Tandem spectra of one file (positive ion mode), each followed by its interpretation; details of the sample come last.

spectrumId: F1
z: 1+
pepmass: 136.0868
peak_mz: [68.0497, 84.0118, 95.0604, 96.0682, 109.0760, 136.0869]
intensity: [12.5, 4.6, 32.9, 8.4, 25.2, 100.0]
annotation: ["C4H6N+ (C3H4N2 lost)", null, "C5H7N2+ (C2H3N lost)", null, "C6H9N2+ (HCN lost)", "C7H10N3+ (precursor)"]
Annotation: Ion formula C7H10N3+; adduct and structure open. Retention 14.1 min.

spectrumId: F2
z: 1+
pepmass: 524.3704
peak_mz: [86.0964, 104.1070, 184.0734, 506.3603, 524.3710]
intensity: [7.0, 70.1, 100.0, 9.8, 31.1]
annotation: ["C5H12N+", "C5H14NO+", "C5H15NO4P+", "C26H53NO6P+ (H2O lost)", "C26H55NO7P+ (precursor)"]
Annotation: lysophosphatidylcholine; LPC 18:0; C26H54NO7P; [M+H]+. Branching and the place of the chain on the backbone are not determined. Retention 14.1 min.

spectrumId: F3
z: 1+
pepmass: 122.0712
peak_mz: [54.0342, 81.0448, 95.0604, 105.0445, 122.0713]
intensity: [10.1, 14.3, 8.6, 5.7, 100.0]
annotation: ["C3H4N+ (C3H4N2 lost)", "C4H5N2+ (C2H3N lost)", "C5H7N2+ (HCN lost)", "C6H5N2+ (NH3 lost)", "C6H8N3+ (precursor)"]
Annotation: Ion formula C6H8N3+; adduct and structure open. Retention 14.2 min.

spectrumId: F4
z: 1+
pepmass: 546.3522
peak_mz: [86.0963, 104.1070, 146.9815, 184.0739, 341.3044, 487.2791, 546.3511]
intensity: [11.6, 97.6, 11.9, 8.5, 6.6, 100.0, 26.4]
annotation: ["C5H12N+", "C5H14NO+", "C2H5NaO4P+", null, "C21H41O3+", "C23H45NaO7P+ (C3H9N lost)", "C26H54NNaO7P+ (precursor)"]
Annotation: Lipid LPC 18:0 (C26H54NO7P, [M+Na]+), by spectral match. The spectrum gives chain length, not branching or attachment site. Class: lysophosphatidylcholine. Retention 14.5 min.

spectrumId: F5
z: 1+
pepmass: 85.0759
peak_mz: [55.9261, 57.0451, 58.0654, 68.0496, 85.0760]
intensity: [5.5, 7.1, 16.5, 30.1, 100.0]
annotation: [null, "C2H5N2+ (C2H4 lost)", "C3H8N+ (HCN lost)", "C4H6N+ (NH3 lost)", "C4H9N2+ (precursor)"]
Annotation: Ion formula C4H9N2+; adduct and structure open. Retention 14.5 min.
Chance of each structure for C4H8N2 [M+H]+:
  4-aminobutanenitrile, N#CCCCN (0.22)
  3,4-dihydro-2H-pyrrol-5-amine, NC1=NCCC1 (0.04)
  something else (0.74)

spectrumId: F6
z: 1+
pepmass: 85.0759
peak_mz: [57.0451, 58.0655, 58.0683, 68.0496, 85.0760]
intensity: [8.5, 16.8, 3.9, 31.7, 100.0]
annotation: ["C2H5N2+ (C2H4 lost)", "C3H8N+ (HCN lost)", null, "C4H6N+ (NH3 lost)", "C4H9N2+ (precursor)"]
Annotation: Ion formula C4H9N2+; adduct and structure open. Retention 14.9 min.
Chance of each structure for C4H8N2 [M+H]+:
  4-aminobutanenitrile, N#CCCCN (0.22)
  3,4-dihydro-2H-pyrrol-5-amine, NC1=NCCC1 (0.04)
  something else (0.74)

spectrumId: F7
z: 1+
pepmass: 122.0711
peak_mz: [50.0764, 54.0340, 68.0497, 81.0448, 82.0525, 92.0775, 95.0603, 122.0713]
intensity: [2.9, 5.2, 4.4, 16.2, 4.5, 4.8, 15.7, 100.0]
annotation: [null, "C3H4N+ (C3H4N2 lost)", "C4H6N+ (C2H2N2 lost)", "C4H5N2+ (C2H3N lost)", null, null, "C5H7N2+ (HCN lost)", "C6H8N3+ (precursor)"]
Annotation: Ion formula C6H8N3+; adduct and structure open. Retention 15.3 min.

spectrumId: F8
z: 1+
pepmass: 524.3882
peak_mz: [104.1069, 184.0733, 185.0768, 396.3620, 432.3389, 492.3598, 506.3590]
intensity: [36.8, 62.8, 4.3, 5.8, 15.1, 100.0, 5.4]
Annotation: Unassigned. Retention 16.1 min.

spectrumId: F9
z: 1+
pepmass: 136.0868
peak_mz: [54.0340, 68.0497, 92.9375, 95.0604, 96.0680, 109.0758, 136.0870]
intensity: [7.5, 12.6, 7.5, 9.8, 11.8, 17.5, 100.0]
annotation: ["C3H4N+ (C4H6N2 lost)", "C4H6N+ (C3H4N2 lost)", null, "C5H7N2+ (C2H3N lost)", null, "C6H9N2+ (HCN lost)", "C7H10N3+ (precursor)"]
Annotation: Ion formula C7H10N3+; adduct and structure open. Retention 16.4 min.

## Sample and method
Source: Homo sapiens
Preparation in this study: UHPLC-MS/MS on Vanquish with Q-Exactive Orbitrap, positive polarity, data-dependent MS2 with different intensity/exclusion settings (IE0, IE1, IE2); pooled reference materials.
Material: plasma (reference material SRM 1950)
Method: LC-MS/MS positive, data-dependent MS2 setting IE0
Title: Metabolomic Profiling of Biological Reference Materials using a Multi-Platform High Resolution Mass Spectrometric Approach
